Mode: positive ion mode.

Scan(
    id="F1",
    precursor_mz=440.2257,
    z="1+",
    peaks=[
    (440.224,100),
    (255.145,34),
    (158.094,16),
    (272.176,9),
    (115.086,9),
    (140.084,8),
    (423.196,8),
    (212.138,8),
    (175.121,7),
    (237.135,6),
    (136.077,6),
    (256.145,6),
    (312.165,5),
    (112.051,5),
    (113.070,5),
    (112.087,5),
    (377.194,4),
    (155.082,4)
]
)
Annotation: Likely formula C18H29N7O6 ([M+H]+, ion C18H30N7O6+). Class: Polypeptides. (p = 0.94). Elutes at 1.0 min.
Assigned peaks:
440.224 C18H30N7O6+ precursor
423.196 C18H27N6O6+ (loss of NH3)
377.194 C17H25N6O4+ (loss of CH5NO2)
312.165 C13H22N5O4+
272.176 C16H22N3O+
256.145 C15H18N3O+
255.145 C11H19N4O3+
237.135 C11H17N4O2+
155.082 C7H11N2O2+
115.086 C5H11N2O+
112.087 C5H10N3+
112.051 C4H6N3O+
Possible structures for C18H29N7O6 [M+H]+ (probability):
N=C(N)NCCCC(NC(=O)C1CCCN1C(=O)CNC(=O)C1CCC(=O)N1)C(=O)O (in silico) (16%)
none of these (84%)

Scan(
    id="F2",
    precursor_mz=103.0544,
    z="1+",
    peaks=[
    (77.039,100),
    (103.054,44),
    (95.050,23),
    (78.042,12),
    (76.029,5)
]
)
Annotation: Composition C8H7+; not identified further. (p = 0.99). Elutes at 1.1 min.
Assigned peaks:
103.054 C8H7+ precursor
77.039 C6H5+ (loss of C2H2)

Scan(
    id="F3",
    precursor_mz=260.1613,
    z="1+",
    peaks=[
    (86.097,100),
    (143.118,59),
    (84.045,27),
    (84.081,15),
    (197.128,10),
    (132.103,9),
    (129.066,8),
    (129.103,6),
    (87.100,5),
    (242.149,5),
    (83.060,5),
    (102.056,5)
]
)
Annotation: Likely formula C11H21N3O4 ([M+H]+, ion C11H22N3O4+). Class: Carboxylic acids and derivatives. (p = 0.98). Elutes at 1.2 min.
Assigned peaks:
242.149 C11H20N3O3+ (loss of H2O)
197.128 C10H17N2O2+ (loss of CH5NO2)
143.118 C7H15N2O+
132.103 C6H14NO2+
129.103 C6H13N2O+
129.066 C5H9N2O2+
102.056 C4H8NO2+
86.097 C5H12N+
84.081 C5H10N+
84.045 C4H6NO+
83.060 C4H7N2+
Possible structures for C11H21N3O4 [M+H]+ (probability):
Gly-Ile-Ala, CCC(C)C(NC(=O)CN)C(=O)NC(C)C(=O)O (9%)
Gly-Ala-Ile, CCC(C)C(NC(=O)C(C)NC(=O)CN)C(=O)O (6%)
Ala-Gly-Ile, CCC(C)C(NC(=O)CNC(=O)C(C)N)C(=O)O (4%)
Gly-Leu-Ala, CC(C)CC(NC(=O)CN)C(=O)NC(C)C(=O)O (3%)
none of these (78%)

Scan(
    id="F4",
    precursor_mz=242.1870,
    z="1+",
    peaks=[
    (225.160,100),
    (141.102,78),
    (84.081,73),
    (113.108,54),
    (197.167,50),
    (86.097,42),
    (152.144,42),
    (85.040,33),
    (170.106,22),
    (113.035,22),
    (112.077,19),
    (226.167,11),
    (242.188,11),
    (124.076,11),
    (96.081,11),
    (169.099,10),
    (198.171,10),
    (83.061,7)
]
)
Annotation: Likely formula C12H23N3O2 ([M+H]+, ion C12H24N3O2+). (p = 0.85). Elutes at 1.3 min.
Assigned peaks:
242.188 C12H24N3O2+ precursor
225.160 C12H21N2O2+ (loss of NH3)
152.144 C10H18N+ (loss of C2H6N2O2)
141.102 C7H13N2O+
124.076 C7H10NO+
113.108 C6H13N2+
113.035 C4H5N2O2+
96.081 C6H10N+
86.097 C5H12N+
85.040 C3H5N2O+
84.081 C5H10N+
Possible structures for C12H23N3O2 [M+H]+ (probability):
3-(4-aminobutyl)-6-(2-methylpropyl)piperazine-2,5-dione, CC(C)CC1NC(=O)C(CCCCN)NC1=O (27%)
3-(4-aminobutyl)-6-[(2S)-butan-2-yl]piperazine-2,5-dione, CCC(C)C1NC(=O)C(CCCCN)NC1=O (in silico) (8%)
none of these (65%)

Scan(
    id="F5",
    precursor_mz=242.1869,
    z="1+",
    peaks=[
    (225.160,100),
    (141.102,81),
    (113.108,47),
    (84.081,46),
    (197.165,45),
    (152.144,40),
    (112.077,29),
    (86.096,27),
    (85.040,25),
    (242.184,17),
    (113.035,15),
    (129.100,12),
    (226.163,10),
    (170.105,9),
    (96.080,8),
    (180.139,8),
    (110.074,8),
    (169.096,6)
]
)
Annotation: Likely formula C12H23N3O2 ([M+H]+, ion C12H24N3O2+). Class: Carboxylic acids and derivatives. (p = 0.86). Elutes at 1.3 min.
Assigned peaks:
242.184 C12H24N3O2+ precursor
225.160 C12H21N2O2+ (loss of NH3)
197.165 C11H21N2O+ (loss of CH3NO)
180.139 C11H18NO+ (loss of CH6N2O)
169.096 C8H13N2O2+ (loss of C4H11N)
152.144 C10H18N+ (loss of C2H6N2O2)
141.102 C7H13N2O+
113.108 C6H13N2+
113.035 C4H5N2O2+
96.080 C6H10N+
86.096 C5H12N+
85.040 C3H5N2O+
84.081 C5H10N+
Possible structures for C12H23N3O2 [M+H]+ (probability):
3-(4-aminobutyl)-6-(2-methylpropyl)piperazine-2,5-dione, CC(C)CC1NC(=O)C(CCCCN)NC1=O (27%)
3-(4-aminobutyl)-6-[(2S)-butan-2-yl]piperazine-2,5-dione, CCC(C)C1NC(=O)C(CCCCN)NC1=O (in silico) (8%)
none of these (65%)

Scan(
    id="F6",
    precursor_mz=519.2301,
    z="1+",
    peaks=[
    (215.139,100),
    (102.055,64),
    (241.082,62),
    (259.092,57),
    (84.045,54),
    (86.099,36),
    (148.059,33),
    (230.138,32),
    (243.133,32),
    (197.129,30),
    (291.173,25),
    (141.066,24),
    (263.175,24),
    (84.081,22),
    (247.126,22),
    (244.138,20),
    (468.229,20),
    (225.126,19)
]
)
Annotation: Likely formula C21H34N4O11 ([M+H]+, ion C21H35N4O11+). Class: Polypeptides. (p = 0.91). Elutes at 1.7 min.
Assigned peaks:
291.173 C19H21N3+•
263.175 C15H23N2O2+
259.092 C10H15N2O6+
243.133 C11H19N2O4+
241.082 C10H13N2O5+
230.138 C11H20NO4+
215.139 C10H19N2O3+
197.129 C10H17N2O2+
141.066 C6H9N2O2+
102.055 C4H8NO2+
84.081 C5H10N+
84.045 C4H6NO+
Possible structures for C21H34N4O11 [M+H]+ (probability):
CC(C)CC(NC(=O)C(N)CCC(=O)O)C(=O)NC(CCC(=O)O)C(=O)NC(CCC(=O)O)C(=O)O (in silico) (9%)
CCC(C)C(NC(=O)C(N)CCC(=O)O)C(=O)NC(CCC(=O)O)C(=O)NC(CCC(=O)O)C(=O)O (in silico) (4%)
none of these (87%)

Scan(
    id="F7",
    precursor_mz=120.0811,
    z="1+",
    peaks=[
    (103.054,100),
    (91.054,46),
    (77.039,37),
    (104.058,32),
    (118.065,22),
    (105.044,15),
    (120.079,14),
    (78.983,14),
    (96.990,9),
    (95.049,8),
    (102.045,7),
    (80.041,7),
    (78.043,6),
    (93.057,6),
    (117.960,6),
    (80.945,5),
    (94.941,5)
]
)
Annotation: Composition C8H10N+; not identified further. Possibly formed in the source. (p = 1.00). Elutes at 1.8 min.
Assigned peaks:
103.054 C8H7+ (loss of NH3)
91.054 C7H7+ (loss of CH3N)
77.039 C6H5+ (loss of C2H5N)

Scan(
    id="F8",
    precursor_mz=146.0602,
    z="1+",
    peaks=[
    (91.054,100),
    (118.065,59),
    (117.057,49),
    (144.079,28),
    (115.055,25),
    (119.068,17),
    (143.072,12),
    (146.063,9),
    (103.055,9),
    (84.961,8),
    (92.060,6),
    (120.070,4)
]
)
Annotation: Composition C9H8NO+; not identified further. Class: Indoles and derivatives. (p = 1.00). Elutes at 1.9 min.
Assigned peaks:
118.065 C8H8N+ (loss of CO)
117.057 C8H7N+•
103.055 C8H7+ (loss of HNCO)
91.054 C7H7+ (loss of C2HNO)

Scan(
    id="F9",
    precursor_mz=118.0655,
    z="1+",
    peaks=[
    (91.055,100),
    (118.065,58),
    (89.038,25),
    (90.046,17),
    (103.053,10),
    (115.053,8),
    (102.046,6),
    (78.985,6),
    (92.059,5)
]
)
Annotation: Composition C8H8N+; not identified further. (p = 1.00). Elutes at 2.0 min.
Assigned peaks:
118.065 C8H8N+ precursor
91.055 C7H7+ (loss of HCN)
90.046 C7H6+•
89.038 C7H5+ (loss of CH3N)

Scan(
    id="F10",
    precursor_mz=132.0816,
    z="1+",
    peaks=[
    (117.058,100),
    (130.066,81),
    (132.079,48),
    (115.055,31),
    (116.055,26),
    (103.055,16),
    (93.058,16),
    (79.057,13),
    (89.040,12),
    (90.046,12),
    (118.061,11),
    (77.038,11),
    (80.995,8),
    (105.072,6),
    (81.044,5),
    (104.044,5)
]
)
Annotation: Composition C9H10N+; not identified further. Possibly formed in the source. (p = 1.00). Elutes at 2.0 min.
Assigned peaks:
117.058 C8H7N+•
115.055 C9H7+ (loss of NH3)
103.055 C8H7+ (loss of CH3N)
93.058 C6H7N+•
90.046 C7H6+•
77.038 C6H5+ (loss of C3H5N)

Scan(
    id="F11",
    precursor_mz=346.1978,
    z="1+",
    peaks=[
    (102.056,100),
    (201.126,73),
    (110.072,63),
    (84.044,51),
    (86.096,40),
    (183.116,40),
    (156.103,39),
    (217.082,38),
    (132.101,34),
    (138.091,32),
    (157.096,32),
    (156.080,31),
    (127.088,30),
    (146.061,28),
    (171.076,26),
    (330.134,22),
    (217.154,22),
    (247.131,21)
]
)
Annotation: Likely formula C15H27N3O6 ([M+H]+, ion C15H28N3O6+). (p = 0.91). Elutes at 2.0 min.
Assigned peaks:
247.131 C13H17N3O2+•
217.154 C10H21N2O3+
217.082 C8H13N2O5+
201.126 C12H15N3+•
183.116 C14H15+
171.076 C7H11N2O3+
156.080 C11H10N+
146.061 C9H8NO+
138.091 C8H12NO+
110.072 C5H8N3+
102.056 C4H8NO2+
86.096 C5H12N+
84.044 C4H6NO+

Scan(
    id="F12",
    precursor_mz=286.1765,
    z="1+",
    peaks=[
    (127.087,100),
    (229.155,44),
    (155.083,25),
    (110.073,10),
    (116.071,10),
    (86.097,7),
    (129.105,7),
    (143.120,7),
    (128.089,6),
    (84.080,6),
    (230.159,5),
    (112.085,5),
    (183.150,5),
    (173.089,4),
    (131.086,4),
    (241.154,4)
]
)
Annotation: Likely formula C13H23N3O4 ([M+H]+, ion C13H24N3O4+). (p = 0.97). Elutes at 2.1 min.
Assigned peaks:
241.154 C12H21N2O3+ (loss of CH3NO)
229.155 C11H21N2O3+ (loss of C2H3NO)
183.150 C10H19N2O+
131.086 C10H11+
127.087 C6H11N2O+
116.071 C5H10NO2+
86.097 C5H12N+
84.080 C5H10N+
Possible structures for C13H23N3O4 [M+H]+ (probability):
Gly-Pro-Ile, CCC(C)C(NC(=O)C1CCCN1C(=O)CN)C(=O)O (15%)
Gly-Pro-Leu, CC(C)CC(NC(=O)C1CCCN1C(=O)CN)C(=O)O (13%)
none of these (72%)

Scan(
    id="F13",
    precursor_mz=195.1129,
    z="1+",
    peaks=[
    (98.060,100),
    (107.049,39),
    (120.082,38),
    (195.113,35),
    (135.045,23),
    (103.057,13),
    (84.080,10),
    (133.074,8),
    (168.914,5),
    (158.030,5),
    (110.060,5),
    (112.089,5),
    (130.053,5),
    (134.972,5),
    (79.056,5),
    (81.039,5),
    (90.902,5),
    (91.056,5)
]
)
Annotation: Composition C10H15N2O2+; not identified further. (p = 0.92). Elutes at 2.1 min.
Assigned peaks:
195.113 C10H15N2O2+ precursor
135.045 C8H7O2+ (loss of C2H8N2)
110.060 C6H8NO+ (loss of C4H7NO)
107.049 C7H7O+ (loss of C3H8N2O)
98.060 C5H8NO+ (loss of C5H7NO)
84.080 C5H10N+

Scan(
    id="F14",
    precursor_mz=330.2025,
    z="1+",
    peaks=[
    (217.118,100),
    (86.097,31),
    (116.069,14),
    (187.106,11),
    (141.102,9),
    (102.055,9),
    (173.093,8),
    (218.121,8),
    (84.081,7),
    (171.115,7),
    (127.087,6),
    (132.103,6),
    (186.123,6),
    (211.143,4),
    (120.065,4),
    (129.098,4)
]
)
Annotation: Likely formula C15H27N3O5 ([M+H]+, ion C15H28N3O5+). (p = 0.97). Elutes at 2.2 min.
Assigned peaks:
217.118 C9H17N2O4+
211.143 C11H19N2O2+
186.123 C8H16N3O2+
141.102 C7H13N2O+
132.103 C6H14NO2+
127.087 C6H11N2O+
120.065 C4H10NO3+
102.055 C4H8NO2+
86.097 C5H12N+
84.081 C5H10N+

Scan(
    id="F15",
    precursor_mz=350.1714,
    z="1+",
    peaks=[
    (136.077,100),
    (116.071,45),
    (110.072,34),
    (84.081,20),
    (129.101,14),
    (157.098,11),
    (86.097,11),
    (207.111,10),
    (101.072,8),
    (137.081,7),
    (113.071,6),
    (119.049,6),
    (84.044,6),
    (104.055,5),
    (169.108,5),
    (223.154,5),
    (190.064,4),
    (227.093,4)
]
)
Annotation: Likely formula C17H23N3O5 ([M+H]+, ion C17H24N3O5+). (p = 0.96). Elutes at 2.2 min.
Assigned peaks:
190.064 C14H8N+
157.098 C7H13N2O2+
136.077 C8H10NO+
129.101 C6H13N2O+
119.049 C8H7O+
116.071 C5H10NO2+
113.071 C5H9N2O+
110.072 C5H8N3+
86.097 C5H12N+
84.081 C5H10N+
84.044 C4H6NO+

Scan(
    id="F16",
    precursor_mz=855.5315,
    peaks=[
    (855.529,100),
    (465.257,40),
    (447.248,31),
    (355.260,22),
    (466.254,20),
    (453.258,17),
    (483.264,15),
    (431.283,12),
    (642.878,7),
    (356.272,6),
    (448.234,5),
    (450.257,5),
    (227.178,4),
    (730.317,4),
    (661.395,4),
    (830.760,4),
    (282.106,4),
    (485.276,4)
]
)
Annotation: Unassigned. Elutes at 4.9 min.

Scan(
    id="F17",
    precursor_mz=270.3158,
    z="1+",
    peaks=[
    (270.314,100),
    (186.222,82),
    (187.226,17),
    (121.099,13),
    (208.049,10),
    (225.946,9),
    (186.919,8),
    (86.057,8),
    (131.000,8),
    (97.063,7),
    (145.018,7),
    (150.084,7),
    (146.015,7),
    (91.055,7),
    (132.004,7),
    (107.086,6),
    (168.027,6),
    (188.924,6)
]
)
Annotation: Composition C18H40N+; not identified further. Class: Organonitrogen compounds. (p = 0.98). Elutes at 5.2 min.
Assigned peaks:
270.314 C18H40N+ precursor
186.222 C12H28N+ (loss of C6H12)

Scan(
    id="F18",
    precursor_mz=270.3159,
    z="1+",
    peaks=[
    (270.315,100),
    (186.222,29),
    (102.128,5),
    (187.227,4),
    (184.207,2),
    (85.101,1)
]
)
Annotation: Composition C18H40N+; not identified further. Class: Organonitrogen compounds. (p = 1.00). Elutes at 5.4 min.
Assigned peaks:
270.315 C18H40N+ precursor
186.222 C12H28N+ (loss of C6H12)
184.207 C12H26N+ (loss of C6H14)
102.128 C6H16N+
85.101 C6H13+

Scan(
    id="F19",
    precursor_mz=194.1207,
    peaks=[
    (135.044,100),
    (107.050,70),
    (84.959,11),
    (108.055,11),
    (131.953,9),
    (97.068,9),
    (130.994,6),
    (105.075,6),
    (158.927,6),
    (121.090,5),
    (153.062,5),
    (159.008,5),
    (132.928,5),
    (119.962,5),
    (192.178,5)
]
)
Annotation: No annotation. Elutes at 5.6 min.

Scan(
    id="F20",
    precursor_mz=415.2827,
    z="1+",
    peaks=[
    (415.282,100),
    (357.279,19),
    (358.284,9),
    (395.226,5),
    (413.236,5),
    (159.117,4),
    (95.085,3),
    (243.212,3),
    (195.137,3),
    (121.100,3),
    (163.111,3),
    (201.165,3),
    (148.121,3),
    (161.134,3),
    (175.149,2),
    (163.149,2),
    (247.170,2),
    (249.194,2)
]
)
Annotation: Composition C24H40NaO4+; not identified further. Class: Steroids and steroid derivatives. (p = 1.00). Elutes at 5.9 min.
Assigned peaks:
415.282 C24H40NaO4+ precursor
357.279 C24H37O2+ (loss of H3NaO2)
247.170 C16H23O2+
243.212 C18H27+
201.165 C15H21+
195.137 C10H20NaO2+
175.149 C13H19+
163.111 C11H15O+
159.117 C12H15+
95.085 C7H11+

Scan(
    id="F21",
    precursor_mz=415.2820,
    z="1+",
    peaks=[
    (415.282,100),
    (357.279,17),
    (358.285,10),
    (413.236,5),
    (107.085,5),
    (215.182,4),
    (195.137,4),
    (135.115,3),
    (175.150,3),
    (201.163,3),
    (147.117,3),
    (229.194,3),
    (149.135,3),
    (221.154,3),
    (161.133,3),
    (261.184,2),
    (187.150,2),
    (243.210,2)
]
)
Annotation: ChenoDeoxyCholic acid, CC(CCC(=O)O)C1CCC2C3C(O)CC4CC(O)CCC4(C)C3CCC12C or a close isomer (C24H40O4, [M+Na]+). Class: Steroids and steroid derivatives. (p = 0.93). Elutes at 5.9 min.
Assigned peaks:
415.282 C24H40NaO4+ precursor
357.279 C24H37O2+ (loss of H3NaO2)
229.194 C17H25+
221.154 C14H21O2+
195.137 C12H19O2+
161.133 C12H17+
147.117 C11H15+
107.085 C8H11+
Possible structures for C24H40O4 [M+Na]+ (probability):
Deoxycholic acid, CC(CCC(=O)O)C1CCC2C3CCC4CC(O)CCC4(C)C3CC(O)C12C (30%)
ChenoDeoxyCholic acid, CC(CCC(=O)O)C1CCC2C3C(O)CC4CC(O)CCC4(C)C3CCC12C (6%)
CC(CCC(=O)O)C1CCC2C3CCC4CC(O)CCC4(C)C3C(O)CC12C (5%)
Hyodeoxycholic acid, CC(CCC(=O)O)C1CCC2C3CC(O)C4CC(O)CCC4(C)C3CCC12C (3%)
none of these (56%)

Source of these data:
Species: Parabacteroides
Mass spectrometer: maXis
Study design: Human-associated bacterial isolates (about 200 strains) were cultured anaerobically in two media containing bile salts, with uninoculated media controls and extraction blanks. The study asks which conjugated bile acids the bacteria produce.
Time: 72 h anaerobic incubation
Material: bacterial culture
Method: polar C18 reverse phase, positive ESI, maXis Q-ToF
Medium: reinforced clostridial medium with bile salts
Extract: methanol
Strain: Parabacteroides sp. 31_2
Data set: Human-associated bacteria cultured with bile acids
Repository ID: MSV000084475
